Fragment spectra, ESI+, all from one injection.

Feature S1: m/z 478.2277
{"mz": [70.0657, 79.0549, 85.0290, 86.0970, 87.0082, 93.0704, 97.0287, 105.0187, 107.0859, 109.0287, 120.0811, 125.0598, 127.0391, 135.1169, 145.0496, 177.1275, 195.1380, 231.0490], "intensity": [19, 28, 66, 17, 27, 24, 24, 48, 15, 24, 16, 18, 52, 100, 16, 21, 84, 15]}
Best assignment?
Composition C21H36NO11+; not identified further. It comes off at 592 s.
Fragment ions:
195.1380 C12H19O2+
177.1275 C12H17O+
145.0496 C6H9O4+
135.1169 C10H15+
127.0391 C6H7O3+
125.0598 C7H9O2+
109.0287 C6H5O2+
107.0859 C8H11+
105.0187 C3H5O4+
97.0287 C5H5O2+
93.0704 C7H9+
87.0082 C3H3O3+
85.0290 C4H5O2+
79.0549 C6H7+

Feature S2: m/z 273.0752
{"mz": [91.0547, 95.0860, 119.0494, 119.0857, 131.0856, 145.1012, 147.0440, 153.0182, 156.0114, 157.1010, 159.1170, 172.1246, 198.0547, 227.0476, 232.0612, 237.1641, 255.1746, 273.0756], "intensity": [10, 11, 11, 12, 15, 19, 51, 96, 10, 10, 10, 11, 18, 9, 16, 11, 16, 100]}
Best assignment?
Composition C15H13O5+; not identified further. It comes off at 594 s.
Possible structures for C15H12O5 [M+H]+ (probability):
0.10 Naringenin chalcone, O=C(C=Cc1ccc(O)cc1)c1c(O)cc(O)cc1O
0.10 naringenin, O=C1CC(c2ccc(O)cc2)Oc2cc(O)cc(O)c21
0.07 5,7,3'-Trihydroxyflavanone, O=C1CC(c2cccc(O)c2)Oc2cc(O)cc(O)c21
0.73 none of these
Fragment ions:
273.0756 C15H13O5+ precursor
157.1010 C12H13+
153.0182 C7H5O4+
147.0440 C9H7O2+
119.0494 C8H7O+
91.0547 C7H7+

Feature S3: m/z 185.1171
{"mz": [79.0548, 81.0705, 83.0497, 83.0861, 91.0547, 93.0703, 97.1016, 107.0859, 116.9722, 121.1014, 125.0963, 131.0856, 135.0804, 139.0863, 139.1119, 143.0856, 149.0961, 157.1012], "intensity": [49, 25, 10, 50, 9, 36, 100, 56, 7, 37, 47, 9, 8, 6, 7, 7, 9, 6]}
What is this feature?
Composition C10H17O3+; not identified further. It comes off at 595 s.
Fragment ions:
149.0961 C10H13O+
139.1119 C9H15O+
135.0804 C9H11O+
131.0856 C10H11+
125.0963 C8H13O+
121.1014 C9H13+
107.0859 C8H11+
97.1016 C7H13+
93.0703 C7H9+
91.0547 C7H7+
83.0861 C6H11+
83.0497 C5H7O+
81.0705 C6H9+
79.0548 C6H7+

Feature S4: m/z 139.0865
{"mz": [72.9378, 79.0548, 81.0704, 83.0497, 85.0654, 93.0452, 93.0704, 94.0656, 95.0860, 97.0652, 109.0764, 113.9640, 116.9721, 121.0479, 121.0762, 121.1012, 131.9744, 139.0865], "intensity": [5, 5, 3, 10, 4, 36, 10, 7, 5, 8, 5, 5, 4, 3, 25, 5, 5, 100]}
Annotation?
Composition C7H11N2O+; not identified further. It comes off at 597 s.
Fragment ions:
139.0865 C7H11N2O+ precursor
121.0762 C7H9N2+
109.0764 C6H9N2+
97.0652 C6H9O+
94.0656 C6H8N+
93.0452 C5H5N2+
85.0654 C5H9O+
83.0497 C5H7O+
81.0704 C6H9+
79.0548 C6H7+

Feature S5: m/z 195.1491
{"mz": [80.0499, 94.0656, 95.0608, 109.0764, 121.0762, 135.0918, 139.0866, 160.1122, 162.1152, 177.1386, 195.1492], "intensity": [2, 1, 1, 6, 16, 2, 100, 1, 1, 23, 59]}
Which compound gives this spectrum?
Composition C11H19N2O+; not identified further. It comes off at 598 s.
Fragment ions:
195.1492 C11H19N2O+ precursor
177.1386 C11H17N2+
139.0866 C7H11N2O+
121.0762 C7H9N2+
109.0764 C6H9N2+

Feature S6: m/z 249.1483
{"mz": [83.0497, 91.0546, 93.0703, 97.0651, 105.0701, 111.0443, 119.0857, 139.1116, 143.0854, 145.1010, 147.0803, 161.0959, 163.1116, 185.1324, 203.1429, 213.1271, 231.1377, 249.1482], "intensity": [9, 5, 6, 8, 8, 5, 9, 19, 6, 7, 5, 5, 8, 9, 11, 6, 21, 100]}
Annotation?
Likely formula C15H20O3 ([M+H]+, ion C15H21O3+). It comes off at 598 s.
Fragment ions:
249.1482 C15H21O3+ precursor
231.1377 C15H19O2+
213.1271 C15H17O+
203.1429 C14H19O+
185.1324 C14H17+
163.1116 C11H15O+
161.0959 C11H13O+
147.0803 C10H11O+
145.1010 C11H13+
143.0854 C11H11+
139.1116 C9H15O+
119.0857 C9H11+
111.0443 C6H7O2+
105.0701 C8H9+
97.0651 C6H9O+
93.0703 C7H9+
91.0546 C7H7+
83.0497 C5H7O+

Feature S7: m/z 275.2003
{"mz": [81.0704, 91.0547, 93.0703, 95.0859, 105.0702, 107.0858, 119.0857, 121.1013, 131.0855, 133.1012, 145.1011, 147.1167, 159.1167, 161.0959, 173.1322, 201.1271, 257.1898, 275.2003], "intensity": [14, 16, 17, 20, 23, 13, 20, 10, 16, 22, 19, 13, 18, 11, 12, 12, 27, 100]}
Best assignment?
Composition C18H27O2+; not identified further. It comes off at 601 s.
Fragment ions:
275.2003 C18H27O2+ precursor
257.1898 C18H25O+
201.1271 C14H17O+
173.1322 C13H17+
161.0959 C11H13O+
159.1167 C12H15+
147.1167 C11H15+
145.1011 C11H13+
133.1012 C10H13+
131.0855 C10H11+
121.1013 C9H13+
119.0857 C9H11+
107.0858 C8H11+
105.0702 C8H9+
95.0859 C7H11+
93.0703 C7H9+
91.0547 C7H7+
81.0704 C6H9+

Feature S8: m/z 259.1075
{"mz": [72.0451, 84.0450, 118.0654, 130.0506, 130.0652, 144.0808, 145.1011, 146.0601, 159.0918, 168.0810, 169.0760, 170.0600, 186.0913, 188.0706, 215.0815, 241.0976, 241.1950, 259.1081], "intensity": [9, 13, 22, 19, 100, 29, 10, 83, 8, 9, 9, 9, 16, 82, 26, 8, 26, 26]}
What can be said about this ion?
Composition C14H15N2O3+; not identified further. It comes off at 603 s.
Fragment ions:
259.1081 C14H15N2O3+ precursor
241.0976 C14H13N2O2+
215.0815 C12H11N2O2+
188.0706 C11H10NO2+
186.0913 C12H12NO+
170.0600 C11H8NO+
169.0760 C11H9N2+
168.0810 C12H10N+
159.0918 C10H11N2+
146.0601 C9H8NO+
145.1011 C11H13+
144.0808 C10H10N+
130.0652 C9H8N+
130.0506 C5H8NO3+
118.0654 C8H8N+
84.0450 C4H6NO+
72.0451 C3H6NO+

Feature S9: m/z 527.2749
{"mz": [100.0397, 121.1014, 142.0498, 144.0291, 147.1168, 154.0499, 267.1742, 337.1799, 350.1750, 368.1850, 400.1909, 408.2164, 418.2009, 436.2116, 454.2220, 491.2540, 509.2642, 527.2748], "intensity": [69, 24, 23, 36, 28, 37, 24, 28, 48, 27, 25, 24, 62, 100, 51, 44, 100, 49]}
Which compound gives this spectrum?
Likely formula C29H38N2O7 ([M+H]+, ion C29H39N2O7+). It comes off at 605 s.
Possible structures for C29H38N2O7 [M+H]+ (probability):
0.10 10-epi-hydroxymaltophilin, CCC1CC2CC3C4CC=CC(=O)NCCC(O)C5NC(=O)C(=C(O)C=CC4CC(=O)C3C2(O)C1C)C5=O
0.90 none of these
Fragment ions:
527.2748 C29H39N2O7+ precursor
509.2642 C29H37N2O6+
491.2540 C29H35N2O5+
454.2220 C26H32NO6+
436.2116 C26H30NO5+
418.2009 C26H28NO4+
408.2164 C25H30NO4+
400.1909 C26H26NO3+
368.1850 C19H28O7+•
350.1750 C22H24NO3+
337.1799 C22H25O3+
267.1742 C19H23O+
154.0499 C7H8NO3+
147.1168 C11H15+
144.0291 C5H6NO4+
142.0498 C6H8NO3+
121.1014 C9H13+
100.0397 C4H6NO2+

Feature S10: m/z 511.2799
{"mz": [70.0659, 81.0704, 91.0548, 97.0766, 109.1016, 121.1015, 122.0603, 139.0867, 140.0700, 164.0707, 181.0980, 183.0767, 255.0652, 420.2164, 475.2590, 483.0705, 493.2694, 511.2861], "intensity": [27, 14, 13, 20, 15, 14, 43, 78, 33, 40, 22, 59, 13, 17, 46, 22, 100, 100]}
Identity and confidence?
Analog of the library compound (CC(=O)C1C(C)CC2C1C=CC1C3CC=CC(=O)NCCC(O)c4[nH]c(O)c(c4O)C(=O)C=CC3CC12); mass difference +2.0157, +H2. Ion C29H39N2O6+, neutral C29H38N2O6. The link is tentative. It comes off at 608 s.
Fragment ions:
511.2861 C29H39N2O6+ precursor
493.2694 C29H37N2O5+
475.2590 C29H35N2O4+
420.2164 C26H30NO4+
183.0767 C8H11N2O3+
181.0980 C9H13N2O2+
164.0707 C9H10NO2+
140.0700 C7H10NO2+
139.0867 C7H11N2O+
122.0603 C7H8NO+
121.1015 C9H13+
109.1016 C8H13+
91.0548 C7H7+
81.0704 C6H9+
70.0659 C4H8N+

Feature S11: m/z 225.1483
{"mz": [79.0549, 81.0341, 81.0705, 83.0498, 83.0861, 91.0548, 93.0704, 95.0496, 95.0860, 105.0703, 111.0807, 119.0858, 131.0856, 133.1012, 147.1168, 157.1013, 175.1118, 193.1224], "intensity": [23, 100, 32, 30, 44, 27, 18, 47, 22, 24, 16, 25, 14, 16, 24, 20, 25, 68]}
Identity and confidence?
Likely formula C13H20O3 ([M+H]+, ion C13H21O3+). It comes off at 610 s.
Possible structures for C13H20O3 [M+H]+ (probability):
0.22 methyl 8-(furan-2-yl)octanoate, COC(=O)CCCCCCCc1ccco1
0.78 none of these
Fragment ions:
193.1224 C12H17O2+
175.1118 C12H15O+
157.1013 C12H13+
147.1168 C11H15+
133.1012 C10H13+
131.0856 C10H11+
119.0858 C9H11+
111.0807 C7H11O+
105.0703 C8H9+
95.0860 C7H11+
95.0496 C6H7O+
93.0704 C7H9+
91.0548 C7H7+
83.0861 C6H11+
83.0498 C5H7O+
81.0705 C6H9+
81.0341 C5H5O+
79.0549 C6H7+

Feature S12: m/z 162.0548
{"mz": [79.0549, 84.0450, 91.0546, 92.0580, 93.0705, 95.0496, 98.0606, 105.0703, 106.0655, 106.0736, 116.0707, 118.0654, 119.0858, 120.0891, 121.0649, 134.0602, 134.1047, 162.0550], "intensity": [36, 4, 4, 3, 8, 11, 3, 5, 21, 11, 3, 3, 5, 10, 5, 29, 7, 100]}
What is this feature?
Composition C9H8NO2+; not identified further. It comes off at 616 s.
Fragment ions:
162.0550 C9H8NO2+ precursor
134.0602 C8H8NO+
118.0654 C8H8N+
106.0655 C7H8N+
95.0496 C6H7O+
91.0546 C7H7+
79.0549 C6H7+

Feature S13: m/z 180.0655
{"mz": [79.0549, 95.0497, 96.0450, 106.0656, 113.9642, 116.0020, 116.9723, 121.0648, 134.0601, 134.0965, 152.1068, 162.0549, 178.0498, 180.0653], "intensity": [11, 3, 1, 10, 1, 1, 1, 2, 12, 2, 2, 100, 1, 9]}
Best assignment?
Likely formula C9H9NO3 ([M+H]+, ion C9H10NO3+). It comes off at 617 s.
Fragment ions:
180.0653 C9H10NO3+ precursor
162.0549 C9H8NO2+
134.0601 C8H8NO+
106.0656 C7H8N+
79.0549 C6H7+

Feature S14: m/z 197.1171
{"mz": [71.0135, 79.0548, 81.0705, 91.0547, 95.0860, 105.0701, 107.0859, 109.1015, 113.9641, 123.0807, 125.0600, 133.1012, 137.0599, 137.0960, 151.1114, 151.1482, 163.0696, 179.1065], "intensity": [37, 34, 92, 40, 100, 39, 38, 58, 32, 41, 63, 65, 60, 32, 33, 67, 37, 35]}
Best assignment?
Composition C11H17O3+; not identified further. It comes off at 623 s.
Fragment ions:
179.1065 C11H15O2+
151.1114 C10H15O+
137.0960 C9H13O+
137.0599 C8H9O2+
133.1012 C10H13+
125.0600 C7H9O2+
123.0807 C8H11O+
109.1015 C8H13+
107.0859 C8H11+
105.0701 C8H9+
95.0860 C7H11+
91.0547 C7H7+
81.0705 C6H9+
79.0548 C6H7+
71.0135 C3H3O2+

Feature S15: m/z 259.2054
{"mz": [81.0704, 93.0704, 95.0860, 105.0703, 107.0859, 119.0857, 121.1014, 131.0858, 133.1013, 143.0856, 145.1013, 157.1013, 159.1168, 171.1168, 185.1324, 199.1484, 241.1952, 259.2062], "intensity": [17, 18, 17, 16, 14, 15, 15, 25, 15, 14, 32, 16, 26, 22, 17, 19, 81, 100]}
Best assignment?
Composition C18H27O+; not identified further. It comes off at 625 s.
Fragment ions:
259.2062 C18H27O+ precursor
241.1952 C18H25+
199.1484 C15H19+
185.1324 C14H17+
171.1168 C13H15+
159.1168 C12H15+
157.1013 C12H13+
145.1013 C11H13+
143.0856 C11H11+
133.1013 C10H13+
131.0858 C10H11+
121.1014 C9H13+
119.0857 C9H11+
107.0859 C8H11+
105.0703 C8H9+
95.0860 C7H11+
93.0704 C7H9+
81.0704 C6H9+

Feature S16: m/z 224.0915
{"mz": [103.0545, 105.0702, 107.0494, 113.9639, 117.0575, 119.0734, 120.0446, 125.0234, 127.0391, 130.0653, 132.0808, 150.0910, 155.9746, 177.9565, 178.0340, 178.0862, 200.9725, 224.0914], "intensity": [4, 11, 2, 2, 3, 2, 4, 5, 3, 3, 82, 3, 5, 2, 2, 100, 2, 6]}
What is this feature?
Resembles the [M+H]+ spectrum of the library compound (CC(C)CC(NC(Cc1ccccc1)C(=O)O)C(=O)O, m/z 280.1543); the precursor differs by -C4H8. That gives C11H13NO4 ([M+H]+). The formula is firmer than the structure. It comes off at 631 s.
Fragment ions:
224.0914 C11H14NO4+ precursor
178.0862 C10H12NO2+
150.0910 C9H12NO+
132.0808 C9H10N+
105.0702 C8H9+
103.0545 C8H7+

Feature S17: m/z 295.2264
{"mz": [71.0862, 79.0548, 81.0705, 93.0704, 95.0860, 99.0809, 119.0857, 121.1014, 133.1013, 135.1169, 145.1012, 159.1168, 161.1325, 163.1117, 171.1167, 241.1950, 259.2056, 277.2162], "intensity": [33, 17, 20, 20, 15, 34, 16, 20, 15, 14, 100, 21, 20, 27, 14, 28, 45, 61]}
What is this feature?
Composition C18H31O3+; not identified further. It comes off at 641 s.
Fragment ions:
277.2162 C18H29O2+
259.2056 C18H27O+
241.1950 C18H25+
163.1117 C11H15O+
161.1325 C12H17+
159.1168 C12H15+
145.1012 C11H13+
135.1169 C10H15+
133.1013 C10H13+
121.1014 C9H13+
119.0857 C9H11+
99.0809 C6H11O+
95.0860 C7H11+
93.0704 C7H9+
81.0705 C6H9+
79.0548 C6H7+
71.0862 C5H11+

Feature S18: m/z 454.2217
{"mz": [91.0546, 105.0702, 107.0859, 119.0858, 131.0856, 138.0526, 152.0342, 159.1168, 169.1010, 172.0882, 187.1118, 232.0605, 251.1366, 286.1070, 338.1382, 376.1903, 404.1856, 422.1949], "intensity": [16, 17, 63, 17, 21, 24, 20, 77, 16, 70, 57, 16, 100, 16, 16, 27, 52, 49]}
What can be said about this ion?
Composition C26H32NO6+; not identified further. It comes off at 652 s.
Fragment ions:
404.1856 C25H26NO4+
376.1903 C24H26NO3+
338.1382 C20H20NO4+
286.1070 C16H16NO4+
232.0605 C12H10NO4+
187.1118 C13H15O+
172.0882 C12H12O+•
169.1010 C13H13+
159.1168 C12H15+
152.0342 C7H6NO3+
131.0856 C10H11+
119.0858 C9H11+
107.0859 C8H11+
105.0702 C8H9+
91.0546 C7H7+

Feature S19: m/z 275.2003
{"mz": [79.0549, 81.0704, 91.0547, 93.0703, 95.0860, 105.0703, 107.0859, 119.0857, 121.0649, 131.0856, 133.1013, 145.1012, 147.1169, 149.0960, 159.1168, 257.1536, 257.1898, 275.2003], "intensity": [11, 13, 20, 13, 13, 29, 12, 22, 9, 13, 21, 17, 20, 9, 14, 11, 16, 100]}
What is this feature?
Composition C18H27O2+; not identified further. Likely class: Fatty Acyls. It comes off at 652 s.
Fragment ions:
275.2003 C18H27O2+ precursor
257.1898 C18H25O+
159.1168 C12H15+
149.0960 C10H13O+
147.1169 C11H15+
145.1012 C11H13+
133.1013 C10H13+
131.0856 C10H11+
121.0649 C8H9O+
119.0857 C9H11+
107.0859 C8H11+
105.0703 C8H9+
95.0860 C7H11+
93.0703 C7H9+
91.0547 C7H7+
81.0704 C6H9+
79.0549 C6H7+

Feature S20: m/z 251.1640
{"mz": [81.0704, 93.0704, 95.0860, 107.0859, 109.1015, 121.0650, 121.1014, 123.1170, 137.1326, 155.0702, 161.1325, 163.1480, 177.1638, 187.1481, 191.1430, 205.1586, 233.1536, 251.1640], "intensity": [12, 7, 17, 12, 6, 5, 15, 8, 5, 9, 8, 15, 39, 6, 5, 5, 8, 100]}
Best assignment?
Likely formula C15H22O3 ([M+H]+, ion C15H23O3+). It comes off at 655 s.
Fragment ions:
251.1640 C15H23O3+ precursor
233.1536 C15H21O2+
205.1586 C14H21O+
191.1430 C13H19O+
187.1481 C14H19+
177.1638 C13H21+
163.1480 C12H19+
161.1325 C12H17+
155.0702 C8H11O3+
137.1326 C10H17+
123.1170 C9H15+
121.1014 C9H13+
121.0650 C8H9O+
109.1015 C8H13+
107.0859 C8H11+
95.0860 C7H11+
93.0704 C7H9+
81.0704 C6H9+

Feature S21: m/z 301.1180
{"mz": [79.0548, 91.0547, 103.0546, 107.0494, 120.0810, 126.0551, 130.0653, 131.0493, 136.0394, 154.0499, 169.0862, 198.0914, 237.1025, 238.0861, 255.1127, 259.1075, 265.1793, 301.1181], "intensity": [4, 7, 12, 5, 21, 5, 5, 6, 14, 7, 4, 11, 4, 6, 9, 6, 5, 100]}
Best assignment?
Likely formula C16H16N2O4 ([M+H]+, ion C16H17N2O4+). It comes off at 658 s.
Fragment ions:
301.1181 C16H17N2O4+ precursor
259.1075 C14H15N2O3+
255.1127 C15H15N2O2+
238.0861 C15H12NO2+
237.1025 C15H13N2O+
198.0914 C13H12NO+
169.0862 C9H13O3+
154.0499 C7H8NO3+
136.0394 C7H6NO2+
131.0493 C9H7O+
130.0653 C9H8N+
126.0551 C6H8NO2+
120.0810 C8H10N+
107.0494 C7H7O+
103.0546 C8H7+
91.0547 C7H7+
79.0548 C6H7+

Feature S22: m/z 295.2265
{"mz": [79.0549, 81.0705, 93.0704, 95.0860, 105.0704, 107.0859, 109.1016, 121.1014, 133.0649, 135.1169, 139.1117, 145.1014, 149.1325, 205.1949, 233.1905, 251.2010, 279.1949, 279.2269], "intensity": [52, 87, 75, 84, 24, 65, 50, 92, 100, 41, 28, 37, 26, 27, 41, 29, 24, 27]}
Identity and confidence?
Composition C18H31O3+; not identified further. It comes off at 664 s.
Fragment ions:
251.2010 C16H27O2+
233.1905 C16H25O+
205.1949 C15H25+
149.1325 C11H17+
145.1014 C11H13+
139.1117 C9H15O+
135.1169 C10H15+
133.0649 C9H9O+
121.1014 C9H13+
109.1016 C8H13+
107.0859 C8H11+
105.0704 C8H9+
95.0860 C7H11+
93.0704 C7H9+
81.0705 C6H9+
79.0549 C6H7+

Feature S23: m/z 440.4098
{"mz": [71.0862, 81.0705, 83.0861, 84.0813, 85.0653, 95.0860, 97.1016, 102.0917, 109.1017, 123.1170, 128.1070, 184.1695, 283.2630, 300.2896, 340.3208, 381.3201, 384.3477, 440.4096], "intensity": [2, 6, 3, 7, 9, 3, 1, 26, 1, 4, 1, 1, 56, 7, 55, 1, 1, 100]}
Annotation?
Likely formula C27H53NO3 ([M+H]+, ion C27H54NO3+). It comes off at 665 s.
Possible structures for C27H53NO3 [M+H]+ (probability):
0.20 CCCCCCCCCCCCCCCC(=O)OCCN1C(C)(C)CC(O)CC1(C)C (in silico)
0.80 none of these
Fragment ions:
440.4096 C27H54NO3+ precursor
340.3208 C21H42NO2+
300.2896 C18H38NO2+
283.2630 C18H35O2+
123.1170 C9H15+
102.0917 C5H12NO+
95.0860 C7H11+
85.0653 C5H9O+
84.0813 C5H10N+
83.0861 C6H11+
81.0705 C6H9+

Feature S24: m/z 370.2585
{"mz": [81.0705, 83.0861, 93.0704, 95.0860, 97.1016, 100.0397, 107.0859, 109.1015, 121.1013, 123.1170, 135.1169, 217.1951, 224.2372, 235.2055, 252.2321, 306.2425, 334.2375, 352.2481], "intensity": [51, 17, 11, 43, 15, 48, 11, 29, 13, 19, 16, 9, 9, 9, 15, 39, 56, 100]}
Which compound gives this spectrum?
Likely formula C20H35NO5 ([M+H]+, ion C20H36NO5+). It comes off at 666 s.
Fragment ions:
352.2481 C20H34NO4+
334.2375 C20H32NO3+
306.2425 C19H32NO2+
252.2321 C16H30NO+
235.2055 C16H27O+
224.2372 C15H30N+
217.1951 C16H25+
135.1169 C10H15+
123.1170 C9H15+
121.1013 C9H13+
109.1015 C8H13+
107.0859 C8H11+
100.0397 C4H6NO2+
97.1016 C7H13+
95.0860 C7H11+
93.0704 C7H9+
83.0861 C6H11+
81.0705 C6H9+

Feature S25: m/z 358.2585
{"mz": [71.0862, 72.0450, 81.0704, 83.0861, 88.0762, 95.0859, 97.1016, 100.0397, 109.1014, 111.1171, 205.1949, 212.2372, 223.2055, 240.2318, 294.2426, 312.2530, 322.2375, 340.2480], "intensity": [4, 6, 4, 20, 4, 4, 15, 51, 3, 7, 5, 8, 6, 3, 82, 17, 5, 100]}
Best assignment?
Likely formula C19H35NO5 ([M+H]+, ion C19H36NO5+). It comes off at 667 s.
Fragment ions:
340.2480 C19H34NO4+
322.2375 C19H32NO3+
312.2530 C18H34NO3+
294.2426 C18H32NO2+
223.2055 C15H27O+
212.2372 C14H30N+
205.1949 C15H25+
111.1171 C8H15+
100.0397 C4H6NO2+
97.1016 C7H13+
88.0762 C4H10NO+
83.0861 C6H11+
81.0704 C6H9+
72.0450 C3H6NO+
71.0862 C5H11+

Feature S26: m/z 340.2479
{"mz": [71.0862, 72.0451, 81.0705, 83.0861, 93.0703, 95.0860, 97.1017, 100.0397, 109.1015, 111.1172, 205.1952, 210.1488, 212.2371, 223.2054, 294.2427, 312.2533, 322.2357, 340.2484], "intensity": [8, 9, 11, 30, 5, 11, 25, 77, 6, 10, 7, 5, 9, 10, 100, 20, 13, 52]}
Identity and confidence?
Composition C19H34NO4+; not identified further. Co-elutes with S25, which gives this ion as a fragment: possibly formed in the source. It comes off at 668 s.
Fragment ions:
340.2484 C19H34NO4+ precursor
312.2533 C18H34NO3+
294.2427 C18H32NO2+
223.2054 C15H27O+
212.2371 C14H30N+
210.1488 C12H20NO2+
205.1952 C15H25+
111.1172 C8H15+
109.1015 C8H13+
100.0397 C4H6NO2+
97.1017 C7H13+
95.0860 C7H11+
93.0703 C7H9+
83.0861 C6H11+
81.0705 C6H9+
72.0451 C3H6NO+
71.0862 C5H11+

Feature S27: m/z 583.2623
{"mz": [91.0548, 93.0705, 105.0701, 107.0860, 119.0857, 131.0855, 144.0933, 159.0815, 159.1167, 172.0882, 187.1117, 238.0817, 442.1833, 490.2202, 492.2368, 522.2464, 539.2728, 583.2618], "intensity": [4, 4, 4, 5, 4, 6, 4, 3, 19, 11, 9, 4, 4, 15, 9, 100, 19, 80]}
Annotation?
Neutral formula C29H40N2O9 ([M+Na]+); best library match Geldanamycin, SMILES COc1c(O)cc2c(O)c1C=C(C)CC(OC)C(O)C(C)C=C(C)C(OC(N)=O)C(OC)C=CC=C(C)C(=O)N2. It comes off at 674 s.
Fragment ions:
583.2618 C29H40N2NaO9+ precursor
539.2728 C28H40N2NaO7+
522.2464 C28H37NNaO7+
492.2368 C27H35NNaO6+
490.2202 C27H33NNaO6+
442.1833 C22H29NNaO7+
187.1117 C13H15O+
172.0882 C12H12O+•
159.1167 C12H15+
159.0815 C11H11O+
131.0855 C10H11+
119.0857 C9H11+
107.0860 C8H11+
105.0701 C8H9+
93.0705 C7H9+

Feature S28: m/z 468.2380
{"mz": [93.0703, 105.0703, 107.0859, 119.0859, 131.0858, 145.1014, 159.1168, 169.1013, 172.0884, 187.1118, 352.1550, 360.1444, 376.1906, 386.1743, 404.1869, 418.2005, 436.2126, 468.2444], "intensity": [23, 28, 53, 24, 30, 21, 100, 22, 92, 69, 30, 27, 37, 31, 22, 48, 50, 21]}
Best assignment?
Composition C27H34NO6+; not identified further. It comes off at 675 s.
Possible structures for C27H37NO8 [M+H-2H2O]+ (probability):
0.15 COC1CCC=C(C)C(=O)NC2=CC(=O)C(=O)C(=C2O)C2OC(C(C)C=C(C)C1O)C(OC)CC2C
0.85 none of these
Fragment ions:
468.2444 C27H34NO6+ precursor
436.2126 C26H30NO5+
404.1869 C25H26NO4+
386.1743 C22H26O6+•
376.1906 C24H26NO3+
360.1444 C19H22NO6+
352.1550 C21H22NO4+
187.1118 C13H15O+
172.0884 C12H12O+•
169.1013 C13H13+
159.1168 C12H15+
145.1014 C11H13+
131.0858 C10H11+
119.0859 C9H11+
107.0859 C8H11+
105.0703 C8H9+
93.0703 C7H9+

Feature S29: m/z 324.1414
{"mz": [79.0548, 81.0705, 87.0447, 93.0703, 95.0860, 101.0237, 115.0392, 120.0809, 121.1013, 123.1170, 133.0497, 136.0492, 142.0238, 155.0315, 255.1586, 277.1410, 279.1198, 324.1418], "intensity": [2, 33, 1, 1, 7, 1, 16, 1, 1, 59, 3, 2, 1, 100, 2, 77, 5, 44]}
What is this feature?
Likely formula C14H23NO6 ([M+Na]+, ion C14H23NNaO6+). Likely class: Fatty Acyls. It comes off at 677 s.
Fragment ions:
324.1418 C14H23NNaO6+ precursor
155.0315 C5H8NaO4+
123.1170 C9H15+
115.0392 C5H7O3+
95.0860 C7H11+
81.0705 C6H9+

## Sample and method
Organism: Streptomyces clavuligerus
Acquired on: Q Exactive
Sample: genotype: nocE overexpression; extract: methanol
Data set: Comparative genomics metabolomics analysis of Streptomyces species
Repository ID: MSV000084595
